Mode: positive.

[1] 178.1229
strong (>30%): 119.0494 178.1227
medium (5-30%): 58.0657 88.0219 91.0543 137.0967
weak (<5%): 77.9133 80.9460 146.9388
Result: The ion is C11H16NO+. Estimated probability 1.00. Retention time: 5.6 min.
Peak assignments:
  58.0657 C3H8N+
  91.0543 C7H7+ (C4H9NO lost)
  119.0494 C8H7O+ (C3H9N lost)
  137.0967 C9H13O+ (C2H3N lost)
  178.1227 C11H16NO+ precursor
Ranked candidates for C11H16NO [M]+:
  17% (3-formylphenyl)methyl-trimethylazanium, C[N+](C)(C)Cc1cccc(C=O)c1
  17% (2-formylphenyl)methyl-trimethylazanium, C[N+](C)(C)Cc1ccccc1C=O
  16% trimethyl(phenacyl)azanium, C[N+](C)(C)CC(=O)c1ccccc1
  4% (4-formylphenyl)methyl-trimethylazanium, C[N+](C)(C)Cc1ccc(C=O)cc1
  46% something else

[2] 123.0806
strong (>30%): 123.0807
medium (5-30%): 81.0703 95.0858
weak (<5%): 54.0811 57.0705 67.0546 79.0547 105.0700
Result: The ion is C8H11O+. Estimated probability 1.00. Retention time: 4.6 min.
Peak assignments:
  57.0705 C4H9+ (C4H2O lost)
  67.0546 C5H7+ (C3H4O lost)
  79.0547 C6H7+ (C2H4O lost)
  81.0703 C6H9+ (C2H2O lost)
  95.0858 C7H11+ (CO lost)
  105.0700 C8H9+ (H2O lost)
  123.0807 C8H11O+ precursor

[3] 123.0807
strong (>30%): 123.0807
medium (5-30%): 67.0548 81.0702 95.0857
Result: Ion C8H11O+, likely [M+H]+ of C8H10O; structure open. Estimated probability 0.96. Retention time: 6.2 min.
Peak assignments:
  67.0548 C5H7+ (C3H4O lost)
  81.0702 C6H9+ (C2H2O lost)
  95.0857 C7H11+ (CO lost)
  123.0807 C8H11O+ precursor
Ranked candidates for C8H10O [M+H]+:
  9% 4-Ethylphenol, CCc1ccc(O)cc1
  4% 2-Phenylethanol, OCCc1ccccc1
  3% 2-Ethylphenol, CCc1ccccc1O
  3% 2-Methylbenzyl alcohol, Cc1ccccc1CO
  81% something else

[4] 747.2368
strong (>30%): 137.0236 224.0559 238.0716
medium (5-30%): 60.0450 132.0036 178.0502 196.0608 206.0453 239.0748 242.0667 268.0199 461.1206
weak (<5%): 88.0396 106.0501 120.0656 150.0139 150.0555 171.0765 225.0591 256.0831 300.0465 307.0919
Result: Unknown. Retention time: 4.0 min.

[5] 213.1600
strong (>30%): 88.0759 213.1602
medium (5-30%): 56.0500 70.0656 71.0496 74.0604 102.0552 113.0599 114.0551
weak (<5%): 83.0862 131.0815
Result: The ion is C11H21N2O2+. Estimated probability 0.96. Retention time: 2.2 min.
Peak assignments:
  56.0500 C3H6N+
  70.0656 C4H8N+
  71.0496 C4H7O+
  74.0604 C3H8NO+
  88.0759 C4H10NO+
  102.0552 C4H8NO2+
  113.0599 C6H9O2+
  114.0551 C5H8NO2+ (C6H13N lost)
  213.1602 C11H21N2O2+ precursor

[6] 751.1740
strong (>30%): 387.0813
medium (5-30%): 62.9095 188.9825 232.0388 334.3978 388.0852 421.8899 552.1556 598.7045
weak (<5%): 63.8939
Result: Unassigned. Retention time: 5.0 min.

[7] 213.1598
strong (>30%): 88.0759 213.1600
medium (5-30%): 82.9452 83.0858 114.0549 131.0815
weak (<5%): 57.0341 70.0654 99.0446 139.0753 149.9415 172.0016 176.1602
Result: Ion C11H21N2O2+, likely [M+H]+ of C11H20N2O2; structure open. Class: Oxazinanes. Estimated probability 0.95. Retention time: 3.7 min.
Peak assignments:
  83.0858 C6H11+
  88.0759 C4H10NO+
  114.0549 C5H8NO2+ (C6H13N lost)
  131.0815 C5H11N2O2+ (C6H10 lost)
  213.1600 C11H21N2O2+ precursor
Ranked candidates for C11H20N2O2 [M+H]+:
  24% N-cyclohexylmorpholine-4-carboxamide, O=C(NC1CCCCC1)N1CCOCC1
  76% something else

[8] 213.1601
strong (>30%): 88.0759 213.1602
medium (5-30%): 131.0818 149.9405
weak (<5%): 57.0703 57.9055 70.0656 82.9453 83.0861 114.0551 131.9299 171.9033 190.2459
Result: Ion C11H21N2O2+, likely [M+H]+ of C11H20N2O2; structure open. Class: Oxazinanes. Estimated probability 0.95. Retention time: 5.7 min.
Peak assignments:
  83.0861 C6H11+
  88.0759 C4H10NO+
  114.0551 C5H8NO2+ (C6H13N lost)
  131.0818 C5H11N2O2+ (C6H10 lost)
  213.1602 C11H21N2O2+ precursor
Ranked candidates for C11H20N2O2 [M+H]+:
  24% N-cyclohexylmorpholine-4-carboxamide, O=C(NC1CCCCC1)N1CCOCC1
  76% something else

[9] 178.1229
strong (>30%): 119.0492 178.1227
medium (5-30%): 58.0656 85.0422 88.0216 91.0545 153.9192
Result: The ion is C11H16NO+. Estimated probability 1.00. Retention time: 2.8 min.
Peak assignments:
  58.0656 C3H8N+
  91.0545 C7H7+ (C4H9NO lost)
  119.0492 C8H7O+ (C3H9N lost)
  178.1227 C11H16NO+ precursor
Ranked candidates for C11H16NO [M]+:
  18% (3-formylphenyl)methyl-trimethylazanium, C[N+](C)(C)Cc1cccc(C=O)c1
  18% (2-formylphenyl)methyl-trimethylazanium, C[N+](C)(C)Cc1ccccc1C=O
  16% trimethyl(phenacyl)azanium, C[N+](C)(C)CC(=O)c1ccccc1
  4% (4-formylphenyl)methyl-trimethylazanium, C[N+](C)(C)Cc1ccc(C=O)cc1
  44% something else

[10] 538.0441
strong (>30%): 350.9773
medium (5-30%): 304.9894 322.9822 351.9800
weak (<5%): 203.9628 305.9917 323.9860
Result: Unknown. Retention time: 3.0 min.

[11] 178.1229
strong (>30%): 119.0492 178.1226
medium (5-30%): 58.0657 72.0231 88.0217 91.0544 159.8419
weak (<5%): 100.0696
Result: The ion is C11H16NO+. Estimated probability 1.00. Retention time: 4.4 min.
Peak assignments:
  58.0657 C3H8N+
  91.0544 C7H7+ (C4H9NO lost)
  119.0492 C8H7O+ (C3H9N lost)
  178.1226 C11H16NO+ precursor
Ranked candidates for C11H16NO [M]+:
  17% (3-formylphenyl)methyl-trimethylazanium, C[N+](C)(C)Cc1cccc(C=O)c1
  17% (2-formylphenyl)methyl-trimethylazanium, C[N+](C)(C)Cc1ccccc1C=O
  16% trimethyl(phenacyl)azanium, C[N+](C)(C)CC(=O)c1ccccc1
  4% (4-formylphenyl)methyl-trimethylazanium, C[N+](C)(C)Cc1ccc(C=O)cc1
  46% something else

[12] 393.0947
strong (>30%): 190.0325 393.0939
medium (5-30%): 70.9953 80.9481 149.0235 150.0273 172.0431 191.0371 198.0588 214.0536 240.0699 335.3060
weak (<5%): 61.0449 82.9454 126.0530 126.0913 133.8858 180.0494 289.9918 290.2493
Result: Unassigned. Retention time: 5.7 min.

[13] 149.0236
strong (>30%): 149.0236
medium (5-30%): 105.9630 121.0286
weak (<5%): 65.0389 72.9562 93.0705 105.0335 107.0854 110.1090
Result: The ion is C8H5O3+. Estimated probability 1.00. Retention time: 5.6 min.
Peak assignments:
  65.0389 C5H5+ (C3O3 lost)
  105.0335 C7H5O+ (CO2 lost)
  121.0286 C7H5O2+ (CO lost)
  149.0236 C8H5O3+ precursor

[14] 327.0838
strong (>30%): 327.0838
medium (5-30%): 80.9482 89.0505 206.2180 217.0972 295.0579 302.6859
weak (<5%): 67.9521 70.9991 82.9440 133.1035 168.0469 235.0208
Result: No annotation. Retention time: 2.6 min.

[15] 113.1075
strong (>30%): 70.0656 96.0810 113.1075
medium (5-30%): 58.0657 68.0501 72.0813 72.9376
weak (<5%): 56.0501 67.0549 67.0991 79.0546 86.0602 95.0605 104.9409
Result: The ion is C6H13N2+. Estimated probability 1.00. Retention time: 6.3 min.
Peak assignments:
  56.0501 C3H6N+ (C3H7N lost)
  58.0657 C3H8N+ (C3H5N lost)
  67.0549 C5H7+ (CH6N2 lost)
  68.0501 C4H6N+ (C2H7N lost)
  70.0656 C4H8N+ (C2H5N lost)
  72.0813 C4H10N+ (C2H3N lost)
  96.0810 C6H10N+ (NH3 lost)
  113.1075 C6H13N2+ precursor

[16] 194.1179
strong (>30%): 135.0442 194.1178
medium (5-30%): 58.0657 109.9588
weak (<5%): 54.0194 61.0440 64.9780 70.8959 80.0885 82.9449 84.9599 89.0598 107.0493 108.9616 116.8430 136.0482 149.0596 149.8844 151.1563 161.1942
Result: The ion is C11H16NO2+. Another ion of the same compound would help confirm this. Estimated probability 0.92. Retention time: 5.6 min.
Peak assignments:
  58.0657 C3H8N+
  107.0493 C7H7O+ (C4H9NO lost)
  135.0442 C8H7O2+ (C3H9N lost)
  149.0596 C9H9O2+ (C2H7N lost)
  194.1178 C11H16NO2+ precursor

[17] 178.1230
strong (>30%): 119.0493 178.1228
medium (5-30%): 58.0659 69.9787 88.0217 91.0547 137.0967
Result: The ion is C11H16NO+. Estimated probability 1.00. Retention time: 3.7 min.
Peak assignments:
  58.0659 C3H8N+
  91.0547 C7H7+ (C4H9NO lost)
  119.0493 C8H7O+ (C3H9N lost)
  137.0967 C9H13O+ (C2H3N lost)
  178.1228 C11H16NO+ precursor
Ranked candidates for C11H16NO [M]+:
  17% (3-formylphenyl)methyl-trimethylazanium, C[N+](C)(C)Cc1cccc(C=O)c1
  17% (2-formylphenyl)methyl-trimethylazanium, C[N+](C)(C)Cc1ccccc1C=O
  16% trimethyl(phenacyl)azanium, C[N+](C)(C)CC(=O)c1ccccc1
  4% (4-formylphenyl)methyl-trimethylazanium, C[N+](C)(C)Cc1ccc(C=O)cc1
  46% something else

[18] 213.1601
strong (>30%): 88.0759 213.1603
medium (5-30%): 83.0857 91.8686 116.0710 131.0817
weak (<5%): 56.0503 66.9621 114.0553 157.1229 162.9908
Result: Ion C11H21N2O2+, likely [M+H]+ of C11H20N2O2; structure open. Class: Oxazinanes. Estimated probability 0.96. Retention time: 3.2 min.
Peak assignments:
  83.0857 C6H11+
  88.0759 C4H10NO+
  114.0553 C5H8NO2+ (C6H13N lost)
  116.0710 C5H10NO2+ (C6H11N lost)
  131.0817 C5H11N2O2+ (C6H10 lost)
  213.1603 C11H21N2O2+ precursor
Ranked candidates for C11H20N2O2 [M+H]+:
  24% N-cyclohexylmorpholine-4-carboxamide, O=C(NC1CCCCC1)N1CCOCC1
  76% something else

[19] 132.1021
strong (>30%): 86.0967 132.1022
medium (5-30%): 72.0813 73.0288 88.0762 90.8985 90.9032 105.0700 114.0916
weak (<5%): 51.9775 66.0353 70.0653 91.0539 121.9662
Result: Ion C6H14NO2+, likely [M+H]+ of C6H13NO2; structure open. Estimated probability 0.94. Retention time: 5.2 min.
Peak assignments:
  70.0653 C4H8N+ (C2H6O2 lost)
  72.0813 C4H10N+ (C2H4O2 lost)
  73.0288 C3H5O2+ (C3H9N lost)
  86.0967 C5H12N+ (CH2O2 lost)
  88.0762 C4H10NO+ (C2H4O lost)
  114.0916 C6H12NO+ (H2O lost)
  132.1022 C6H14NO2+ precursor

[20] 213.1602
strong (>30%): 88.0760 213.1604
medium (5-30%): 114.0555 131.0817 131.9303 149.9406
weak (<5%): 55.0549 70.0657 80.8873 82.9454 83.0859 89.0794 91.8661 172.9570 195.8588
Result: Ion C11H21N2O2+, likely [M+H]+ of C11H20N2O2; structure open. Class: Oxazinanes. Estimated probability 0.94. Retention time: 6.2 min.
Peak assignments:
  70.0657 C4H8N+
  88.0760 C4H10NO+
  114.0555 C5H8NO2+ (C6H13N lost)
  131.0817 C5H11N2O2+ (C6H10 lost)
  213.1604 C11H21N2O2+ precursor
Ranked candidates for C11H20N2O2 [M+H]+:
  24% N-cyclohexylmorpholine-4-carboxamide, O=C(NC1CCCCC1)N1CCOCC1
  76% something else

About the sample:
Acquired on: Q Exactive
Study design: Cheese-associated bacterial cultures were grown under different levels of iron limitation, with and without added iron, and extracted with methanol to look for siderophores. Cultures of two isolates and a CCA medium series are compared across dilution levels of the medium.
Treatment: iron added
Run type: standard
Data set: Cheese culture extracts 20190516
Tags: cheese, bacteria, siderophore
